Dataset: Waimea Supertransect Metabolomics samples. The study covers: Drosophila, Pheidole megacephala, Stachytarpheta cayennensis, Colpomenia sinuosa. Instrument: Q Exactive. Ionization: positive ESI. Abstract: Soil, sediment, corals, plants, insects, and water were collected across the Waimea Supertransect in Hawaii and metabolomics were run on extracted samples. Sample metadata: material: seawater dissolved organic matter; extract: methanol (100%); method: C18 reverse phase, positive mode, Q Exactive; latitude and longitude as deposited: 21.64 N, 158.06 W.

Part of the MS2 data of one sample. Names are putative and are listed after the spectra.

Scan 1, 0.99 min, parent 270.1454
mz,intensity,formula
84.0451,8,C4H6NO+ loss of C8H14N2O3
101.0715,17,C4H9N2O+ loss of C8H11NO3
124.0762,2,
152.0708,17,C8H10NO2+ loss of C4H10N2O2
170.0814,100,C8H12NO3+ loss of C4H8N2O
234.1240,31,C12H16N3O2+ loss of 2 H2O
252.1347,31,C12H18N3O3+ loss of H2O
270.1429,4,C12H20N3O4+ precursor
Scan 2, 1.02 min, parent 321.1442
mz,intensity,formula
108.0812,2,
114.0555,2,
189.1021,2,
200.0746,8,
218.0848,5,
229.1338,7,C14H17N2O+ loss of C2H4O4
246.0795,5,
257.1287,13,C15H17N2O2+ loss of CH2O2 + H2O
259.1447,2,
275.1386,8,C15H19N2O3+ loss of CH2O2
285.1236,15,C16H17N2O3+ loss of 2 H2O
303.1340,69,C16H19N2O4+ loss of H2O
321.1447,100,C16H21N2O5+ precursor
Scan 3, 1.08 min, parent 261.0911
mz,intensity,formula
101.0425,17,C5H9S+ loss of C5H8N2O4
127.0216,3,
140.0707,3,
166.9462,2,
172.0428,100,C7H10NO2S+ loss of C3H7NO2
194.9408,6,
212.9516,3,
215.0859,4,C9H15N2O2S+ loss of CH2O2
237.9086,7,
244.0630,5,
261.0910,19,C10H17N2O4S+ precursor
Scan 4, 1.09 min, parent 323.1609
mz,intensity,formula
94.0659,4,C6H8N+
95.0500,3,C6H7O+
96.0814,12,C6H10N+
122.0604,28,C7H8NO+
136.0760,6,C8H10NO+ loss of C8H13NO4
138.0919,4,C8H12NO+ loss of C8H11NO4
140.0708,36,C7H10NO2+ loss of C9H13NO3
142.0863,18,C7H12NO2+ loss of C9H11NO3
152.0707,3,C8H10NO2+ loss of C8H13NO3
164.0706,3,C9H10NO2+ loss of C7H13NO3
166.0863,3,C9H12NO2+ loss of C7H11NO3
168.0656,24,C8H10NO3+ loss of C8H13NO2
179.0818,2,C9H11N2O2+ loss of C7H12O3
184.0975,4,C9H14NO3+ loss of C7H9NO2
186.0761,14,C8H12NO4+ loss of C8H11NO
202.1062,2,
242.1188,7,C15H16NO2+ loss of CH7NO3
260.1288,8,C15H18NO3+ loss of CH5NO2
277.1180,3,C14H17N2O4+ loss of C2H6O
277.1531,3,
278.1399,3,C15H20NO4+ loss of CH3NO
287.1392,11,C16H19N2O3+ loss of 2 H2O
288.1230,8,C16H18NO4+ loss of H2O + NH3
305.1143,9,
305.1506,17,C16H21N2O4+ loss of H2O
306.1333,3,C16H20NO5+ loss of NH3
309.3639,2,
323.1612,100,C16H23N2O5+ precursor
Scan 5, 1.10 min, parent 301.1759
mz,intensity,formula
105.0702,1,C8H9+ loss of C6H16N2O5
111.0438,1,C6H7O2+ loss of C8H18N2O3
112.0398,3,C5H6NO2+ loss of C9H19NO3
126.0031,1,
128.0714,1,C6H10NO2+ loss of C8H15NO3
132.0812,1,C9H10N+ loss of C5H15NO5
133.0650,2,C9H9O+ loss of C5H16N2O4
137.0593,1,C8H9O2+ loss of C6H16N2O3
138.0551,2,C7H8NO2+ loss of C7H17NO3
150.0923,1,C9H12NO+ loss of C5H13NO4
151.0756,1,C9H11O2+ loss of C5H14N2O3
156.1036,1,
173.0387,1,
176.1072,3,C11H14NO+ loss of C3H11NO4
178.1236,1,C11H16NO+ loss of C3H9NO4
179.0708,1,
184.0966,7,C9H14NO3+ loss of C5H11NO2
194.1183,5,C11H16NO2+ loss of C3H9NO3
204.1023,3,C12H14NO2+ loss of C2H11NO3
212.1286,2,C11H18NO3+ loss of C3H7NO2
222.1131,7,C12H16NO3+ loss of C2H9NO2
240.1231,13,C12H18NO4+ loss of C2H7NO
253.1560,1,C13H21N2O3+ loss of CH4O2
257.1266,1,
273.1813,1,C13H25N2O4+ loss of CO
283.1356,1,
283.1657,15,C14H23N2O4+ loss of H2O
301.1761,100,C14H25N2O5+ precursor
Scan 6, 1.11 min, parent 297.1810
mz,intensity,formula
81.0453,2,
91.0549,2,C7H7+
102.0555,3,C4H8NO2+ loss of C11H17NO2
110.0605,3,C6H8NO+ loss of C9H17NO3
112.0763,3,C6H10NO+ loss of C9H15NO3
123.0799,4,
124.0758,4,C7H10NO+ loss of C8H15NO3
127.0506,3,C5H7N2O2+ loss of C10H18O2
128.0704,5,C6H10NO2+ loss of C9H15NO2
138.0912,2,
140.0709,6,C7H10NO2+ loss of C8H15NO2
172.0764,3,
180.1021,4,C10H14NO2+ loss of C5H11NO2
188.1073,37,C12H14NO+ loss of C3H11NO3
190.1228,30,C12H16NO+ loss of C3H9NO3
191.0929,2,
192.1389,2,C12H18NO+ loss of C3H7NO3
206.1175,10,C12H16NO2+ loss of C3H9NO2
216.1021,5,C13H14NO2+ loss of C2H11NO2
233.1283,2,C13H17N2O2+ loss of C2H8O2
233.1655,6,C14H21N2O+ loss of CH2O2 + H2O
234.1125,43,C13H16NO3+ loss of C2H9NO
235.1805,5,C14H23N2O+ loss of CH2O3
251.1756,25,C14H23N2O2+ loss of CH2O2
279.0974,4,
279.1380,2,
279.1706,25,C15H23N2O3+ loss of H2O
297.1816,100,C15H25N2O4+ precursor
Scan 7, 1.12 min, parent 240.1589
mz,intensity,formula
82.0658,1,C5H8N+ loss of C8H14O3
84.0814,1,C5H10N+ loss of C8H12O3
94.0652,1,C6H8N+ loss of C7H14O3
96.0810,1,C6H10N+ loss of C7H12O3
100.0763,23,C5H10NO+ loss of C8H12O2
107.0494,1,C7H7O+ loss of C6H15NO2
110.0604,2,C6H8NO+ loss of C7H14O2
112.0758,1,
113.0605,1,
120.0802,1,
134.0966,4,C9H12N+ loss of C4H10O3
147.8672,1,
148.1117,2,C10H14N+ loss of C3H8O3
149.1199,4,C10H15N+•
150.1287,1,
159.1158,1,
166.1232,1,C10H16NO+ loss of C3H6O2
167.0703,2,C9H11O3+ loss of C4H11N
176.1433,2,C12H18N+ loss of CH2O2 + H2O
180.0649,1,
187.1108,1,
194.0814,2,
195.0654,2,
204.1388,4,C13H18NO+ loss of 2 H2O
222.0756,2,
222.1144,1,
222.1490,23,C13H20NO2+ loss of H2O
240.1595,100,C13H22NO3+ precursor
Scan 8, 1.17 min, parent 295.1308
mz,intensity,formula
81.0453,2,
122.0718,2,
123.0793,7,
175.1235,1,
176.0949,2,
179.0815,2,
187.1232,3,
203.1180,12,C12H15N2O+ loss of C2H4O4
213.1037,2,
215.1182,12,C13H15N2O+ loss of CH4O4
217.0969,3,C12H13N2O2+ loss of C2H6O3
221.0934,2,
231.1129,24,C13H15N2O2+ loss of CH2O2 + H2O
233.0929,2,
233.1292,7,C13H17N2O2+ loss of CH2O3
249.1235,7,C13H17N2O3+ loss of CH2O2
259.1084,7,C14H15N2O3+ loss of 2 H2O
267.8837,2,
277.1185,66,C14H17N2O4+ loss of H2O
295.1294,100,C14H19N2O5+ precursor
Scan 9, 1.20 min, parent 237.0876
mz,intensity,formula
78.0346,3,
86.0607,16,C4H8NO+ loss of C7H5NO3
94.0657,3,
96.0450,25,C5H6NO+ loss of C6H7NO3
114.0555,5,C5H8NO2+ loss of C6H5NO2
124.0396,45,C6H6NO2+ loss of C5H7NO2
136.0761,7,C8H10NO+ loss of C3H3NO3
146.0605,6,C9H8NO+ loss of C2H5NO3
150.0551,3,
174.0553,7,C10H8NO2+ loss of CH5NO2
183.9127,4,
191.0817,100,C10H11N2O2+ loss of CH2O2
191.1185,3,
192.0657,6,C10H10NO3+ loss of CH3NO
201.9224,2,
202.0504,3,
213.9225,9,
219.0770,3,
219.1127,13,
220.0611,2,
237.0872,42,C11H13N2O4+ precursor
Scan 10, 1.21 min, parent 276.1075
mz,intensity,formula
84.0452,4,
96.0449,6,C5H6NO+ loss of C6H12O6
98.0607,7,C5H8NO+ loss of C6H10O6
109.0289,2,
126.0553,16,C6H8NO2+ loss of C5H10O5
138.0552,100,C7H8NO2+ loss of C4H10O5
144.0657,20,C6H10NO3+ loss of C5H8O4
168.0657,14,C8H10NO3+ loss of C3H8O4
186.0765,9,C8H12NO4+ loss of C3H6O3
208.8831,2,
216.1233,7,
226.8936,2,
Scan 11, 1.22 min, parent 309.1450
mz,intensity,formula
189.0669,1,
207.1133,11,C11H15N2O2+ loss of C4H6O3
219.1126,2,C12H15N2O2+ loss of C3H6O3
220.1201,1,
221.0911,1,
229.0984,1,
230.1045,1,
231.1112,1,
235.0710,1,
236.1147,1,
237.1236,14,C12H17N2O3+ loss of C3H4O2
245.0924,1,
247.1076,3,C13H15N2O3+ loss of C2H6O2
248.1151,8,C13H16N2O3+•
249.1237,6,C13H17N2O3+ loss of C2H4O2
263.1035,1,
263.1389,1,
273.1234,2,C15H17N2O3+ loss of 2 H2O
291.0981,3,
291.1338,30,C15H19N2O4+ loss of H2O
309.1445,100,C15H21N2O5+ precursor
Scan 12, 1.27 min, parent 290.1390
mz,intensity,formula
129.0702,4,C10H9+ loss of C6H11NO4
141.0700,22,C11H9+ loss of C5H11NO4
143.0854,2,C11H11+ loss of C5H9NO4
153.0699,2,C12H9+ loss of C4H11NO4
154.0778,3,C12H10+•
155.0858,6,C12H11+ loss of C4H9NO4
167.0857,17,C13H11+ loss of C3H9NO4
168.0810,2,C12H10N+ loss of C4H10O4
169.1015,4,C13H13+ loss of C3H7NO4
170.0969,3,C12H12N+ loss of C4H8O4
171.0806,2,C12H11O+ loss of C4H9NO3
180.0810,2,C13H10N+ loss of C3H10O4
181.0879,2,
182.0966,7,C13H12N+ loss of C3H8O4
184.1123,2,C13H14N+ loss of C3H6O4
194.0969,2,C14H12N+ loss of C2H8O4
195.0808,1,C14H11O+ loss of C2H9NO3
196.1124,3,C14H14N+ loss of C2H6O4
197.1202,1,
198.0917,5,C13H12NO+ loss of C3H8O3
199.0995,2,
200.1069,2,C13H14NO+ loss of C3H6O3
212.1072,3,C14H14NO+ loss of C2H6O3
213.0919,3,C14H13O2+ loss of C2H7NO2
241.1100,2,
246.1490,1,C15H20NO2+ loss of CO2
258.1129,7,C15H16NO3+ loss of CH4O
290.1389,100,C16H20NO4+ precursor
Scan 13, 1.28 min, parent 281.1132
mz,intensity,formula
79.0549,2,C6H7+
84.0451,17,C4H6NO+ loss of C9H11NO4
85.0292,2,C4H5O2+ loss of C9H12N2O3
102.0555,14,C4H8NO2+ loss of C9H9NO3
106.0656,5,C7H8N+ loss of C6H9NO5
107.0493,7,C7H7O+ loss of C6H10N2O4
116.0501,4,C8H6N+ loss of C5H11NO5
123.0796,3,
130.0500,11,C5H8NO3+ loss of C8H9NO2
132.0688,6,C8H8N2+•
132.0811,5,C9H10N+ loss of C4H7NO5
133.0760,9,C8H9N2+ loss of C5H8O5
134.0605,4,C8H8NO+ loss of C5H9NO4
142.0868,5,C7H12NO2+ loss of C6H5NO3
148.0605,6,C5H10NO4+ loss of C8H7NO
152.0709,5,C8H10NO2+ loss of C5H7NO3
156.0812,3,C11H10N+ loss of C2H7NO5
171.0918,7,C11H11N2+ loss of C2H6O5
178.0863,30,C10H12NO2+ loss of C3H5NO3
199.0872,10,C12H11N2O+ loss of CH6O4
202.0862,2,C12H12NO2+ loss of CH5NO3
217.0983,7,C12H13N2O2+ loss of CH2O2 + H2O
235.1076,3,C12H15N2O3+ loss of CH2O2
245.0925,11,C13H13N2O3+ loss of 2 H2O
263.0186,3,
263.1031,13,C13H15N2O4+ loss of H2O
263.1380,6,
281.1138,100,C13H17N2O5+ precursor
Scan 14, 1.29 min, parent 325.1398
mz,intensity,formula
95.0497,1,
97.0291,1,
110.9162,1,
111.0450,1,
157.0140,1,
186.0591,2,
193.0976,2,C10H13N2O2+ loss of C5H8O4
201.1039,1,C12H13N2O+ loss of C3H8O5
208.1228,2,
212.0801,2,
223.1078,19,C11H15N2O3+ loss of C4H6O3
229.0965,2,
236.1160,4,C12H16N2O3+•
245.0774,2,C9H13N2O6+ loss of C6H8
245.1265,1,
247.1083,5,C13H15N2O3+ loss of C2H6O3
255.0773,1,C14H11N2O3+ loss of CH10O3
261.1241,3,C14H17N2O3+ loss of CH2O2 + H2O
263.1397,13,C14H19N2O3+ loss of CH2O3
279.1346,3,C14H19N2O4+ loss of CH2O2
282.1216,3,
289.0357,2,
289.1181,6,C15H17N2O4+ loss of 2 H2O
307.0910,4,
307.1288,36,C15H19N2O5+ loss of H2O
307.1644,3,
309.3705,2,
325.1396,100,C15H21N2O6+ precursor
Scan 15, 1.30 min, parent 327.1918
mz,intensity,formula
98.0606,3,
100.0762,3,
102.0555,5,C4H8NO2+
110.0969,57,C7H12N+
124.0762,2,
126.0917,6,C7H12NO+
154.0869,11,C8H12NO2+ loss of C8H15NO3
164.1071,2,
166.0867,5,C9H12NO2+ loss of C7H15NO3
175.0391,3,
190.1230,13,C12H16NO+ loss of C4H11NO4
192.1025,6,C11H14NO2+ loss of C5H13NO3
200.1072,4,C13H14NO+ loss of C3H13NO4
208.1332,4,
210.1126,6,C11H16NO3+ loss of C5H11NO2
218.1176,7,C13H16NO2+ loss of C3H11NO3
236.1283,100,C13H18NO3+ loss of C3H9NO2
245.0457,2,
263.1755,32,C15H23N2O2+ loss of CH2O2 + H2O
273.8616,2,
281.1861,73,C15H25N2O3+ loss of CH2O2
309.0613,4,
309.1445,5,
309.1809,80,C16H25N2O4+ loss of H2O
327.1919,86,C16H27N2O5+ precursor
Scan 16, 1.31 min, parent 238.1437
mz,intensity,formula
84.9603,2,
91.0549,77,C7H7+ loss of C6H13NO3
98.0607,2,
103.0393,2,
112.0759,2,
129.0549,2,
130.0866,6,C6H12NO2+ loss of C7H8O
135.0443,3,
138.0552,3,C7H8NO2+ loss of C6H12O
146.0816,14,C6H12NO3+ loss of C7H8
161.0599,10,C10H9O2+ loss of C3H11NO
167.0314,7,
192.1019,2,
194.0820,2,
196.0630,2,
202.0862,2,
220.0971,6,
220.1326,2,
238.1440,100,C13H20NO3+ precursor
Scan 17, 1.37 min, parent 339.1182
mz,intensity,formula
110.0721,2,
138.0547,2,
146.1859,2,
213.1037,2,C13H13N2O+ loss of C2H6O6
215.0821,2,
226.0098,2,
229.0984,8,C13H13N2O2+ loss of C2H6O5
231.1141,4,C13H15N2O2+ loss of C2H4O5
241.0983,2,C14H13N2O2+ loss of CH6O5
243.0783,2,
247.0614,2,
247.1076,5,C13H15N2O3+ loss of C2H4O4
257.0926,13,C14H13N2O3+ loss of CH6O4
259.1081,7,C14H15N2O3+ loss of CH4O4
261.0876,2,C13H13N2O4+ loss of C2H6O3
267.0915,2,
275.0569,2,
275.1030,21,C14H15N2O4+ loss of CH2O2 + H2O
277.1184,5,C14H17N2O4+ loss of CH2O3
279.1406,2,
289.1191,7,
293.1130,8,C14H17N2O5+ loss of CH2O2
303.0979,14,C15H15N2O5+ loss of 2 H2O
303.1327,3,
307.1289,4,
321.1090,57,C15H17N2O6+ loss of H2O
321.1456,9,
339.1183,100,C15H19N2O7+ precursor
Scan 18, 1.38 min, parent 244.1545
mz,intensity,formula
81.0704,1,
82.0657,1,
84.0565,1,
86.0970,1,C5H12N+ loss of C7H10O4
102.0555,10,C4H8NO2+ loss of C8H14O2
107.0864,2,C8H11+ loss of C4H11NO4
110.0969,2,C7H12N+ loss of C5H10O4
111.0445,1,
121.0653,2,C8H9O+ loss of C4H13NO3
128.0710,4,C6H10NO2+ loss of C6H12O2
152.0711,1,
152.1430,1,
153.0914,1,
170.1538,1,C10H20NO+ loss of C2H2O3
180.1385,1,C11H18NO+ loss of CH2O2 + H2O
181.0861,1,
182.1544,1,
198.1492,27,C11H20NO2+ loss of CH2O2
199.0164,1,
200.1646,1,
216.1597,3,C11H22NO3+ loss of CO
226.0709,1,
226.1420,3,
244.1546,100,C12H22NO4+ precursor
Scan 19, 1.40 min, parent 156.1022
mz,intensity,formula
79.0550,27,C6H7+ loss of C2H7NO2
83.0498,2,
83.0863,11,C6H11+ loss of C2H3NO2
91.0549,12,C7H7+ loss of CH7NO2
93.0705,71,C7H9+ loss of CH5NO2
95.0498,41,C6H7O+ loss of C2H7NO
95.0861,18,C7H11+ loss of CH3NO2
96.0813,5,C6H10N+ loss of C2H4O2
97.0654,89,C6H9O+ loss of C2H5NO
103.0549,9,C8H7+ loss of 2 H2O + NH3
109.0655,2,
110.0606,3,
110.0969,8,C7H12N+ loss of CH2O2
111.0809,45,C7H11O+ loss of CH3NO
112.0762,4,C6H10NO+ loss of C2H4O
114.0556,2,
120.0813,3,
121.0651,38,C8H9O+ loss of H2O + NH3
138.0554,3,
138.0915,31,C8H12NO+ loss of H2O
139.0756,100,C8H11O2+ loss of NH3
156.1020,26,C8H14NO2+ precursor
Scan 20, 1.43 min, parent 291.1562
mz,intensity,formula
88.0764,13,C4H10NO+
137.0711,33,C7H9N2O+ loss of C5H14O5
140.0706,2,
151.0868,19,C8H11N2O+ loss of C4H12O5
152.0711,2,
168.0893,5,
169.0974,63,C8H13N2O2+ loss of C4H10O4
170.0821,3,
179.0817,45,C9H11N2O2+ loss of C3H12O4
181.0975,29,C9H13N2O2+ loss of C3H10O4
193.0975,100,C10H13N2O2+ loss of C2H10O4
211.1080,24,C10H15N2O3+ loss of C2H8O3
213.1240,6,C10H17N2O3+ loss of C2H6O3
231.1113,3,
231.1340,38,C10H19N2O4+ loss of C2H4O2
249.1450,18,C10H21N2O5+ loss of C2H2O
267.8820,3,
273.0901,3,
273.1197,3,
273.1251,3,
273.1470,11,C12H21N2O5+ loss of H2O
Scan 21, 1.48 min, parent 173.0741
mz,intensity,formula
99.0446,2,
99.0922,2,
100.0763,7,C5H10NO+ loss of C2H3NS
117.0121,23,C3H5N2OS+ loss of C4H8
145.0432,73,C5H9N2OS+ loss of C2H4
173.0745,100,C7H13N2OS+ precursor
Scan 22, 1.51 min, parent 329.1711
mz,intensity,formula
112.0761,13,C6H10NO+
130.0865,11,C6H12NO2+ loss of C9H13NO4
140.0707,7,C7H10NO2+ loss of C8H15NO4
158.0814,100,C7H12NO3+ loss of C8H13NO3
283.1655,12,C14H23N2O4+ loss of CH2O2
311.1597,8,C15H23N2O5+ loss of H2O
329.1716,30,C15H25N2O6+ precursor

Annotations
1 (270.1454): Formula C12H19N3O4 ([M+H]+), rings plus double bonds: 5. No structure assigned.
2 (321.1442): Likely formula C16H20N2O5 ([M+H]+, ion C16H21N2O5+).
Candidates for C16H20N2O5 [M+H]+, with the chance of each: Cc1ncc(CO)c(Cc2nc(C)c(O)c(CO)c2CO)c1O 18%; O=C(O)CCC(C(=O)O)N1CC2CC(C1)c1cccc(=O)n1C2 (in silico) 8%; not listed 74%
3 (261.0911): Likely formula C10H16N2O4S ([M+H]+, ion C10H17N2O4S+). Likely class: Carboxylic acids and derivatives.
4 (323.1609): Tentative composition C16H23N2O5+. (p = 0.61)
5 (301.1759): Ion formula C14H25N2O5+; adduct and structure open.
6 (297.1810): Ion formula C15H25N2O4+; adduct and structure open.
7 (240.1589): Tentative composition C13H22NO3+.
8 (295.1308): Ion formula C14H19N2O5+; adduct and structure open. (p = 1.00)
9 (237.0876): Likely formula C11H12N2O4 ([M+H]+, ion C11H13N2O4+). Likely class: Carboxylic acids and derivatives.
Candidates for C11H12N2O4 [M+H]+, with the chance of each: O=C(O)C1CC(O)CN1C(=O)c1ccccn1 11%; not listed 89%
10 (276.1075): Ion formula C11H18NO7+; adduct and structure open. Likely class: Organooxygen compounds. (p = 1.00)
11 (309.1450): Tentative composition C15H21N2O5+. (p = 0.72)
12 (290.1390): Ion formula C16H20NO4+; adduct and structure open. (p = 1.00)
13 (281.1132): Likely formula C13H16N2O5 ([M+H]+, ion C13H17N2O5+). Likely class: Carboxylic acids and derivatives. (p = 0.98)
14 (325.1398): Tentative composition C15H21N2O6+.
15 (327.1918): Likely formula C16H26N2O5 ([M+H]+, ion C16H27N2O5+). (p = 0.87)
16 (238.1437): Ion formula C13H20NO3+; adduct and structure open. (p = 0.99)
17 (339.1182): Likely formula C15H18N2O7 ([M+H]+, ion C15H19N2O7+). (p = 0.71)
18 (244.1545): Ion formula C12H22NO4+; adduct and structure open. Likely class: Carboxylic acids and derivatives. (p = 1.00)
19 (156.1022): Ion formula C8H14NO2+; adduct and structure open. (p = 0.99)
20 (291.1562): Likely formula C12H22N2O6 ([M+H]+, ion C12H23N2O6+). (p = 0.95)
21 (173.0741): Likely formula C7H12N2OS ([M+H]+, ion C7H13N2OS+). (p = 0.90).
Candidates for C7H12N2OS [M+H]+, with the chance of each: 3-ethyl-2-ethylimino-1,3-thiazolidin-4-one, CCN=C1SCC(=O)N1CC 13%; 1,3-diethyl-2-sulfanylideneimidazolidin-4-one, CCN1CC(=O)N(CC)C1=S 9%; not listed 78%
22 (329.1711): Likely formula C15H24N2O6 ([M+H]+, ion C15H25N2O6+). Likely class: Carboxylic acids and derivatives.
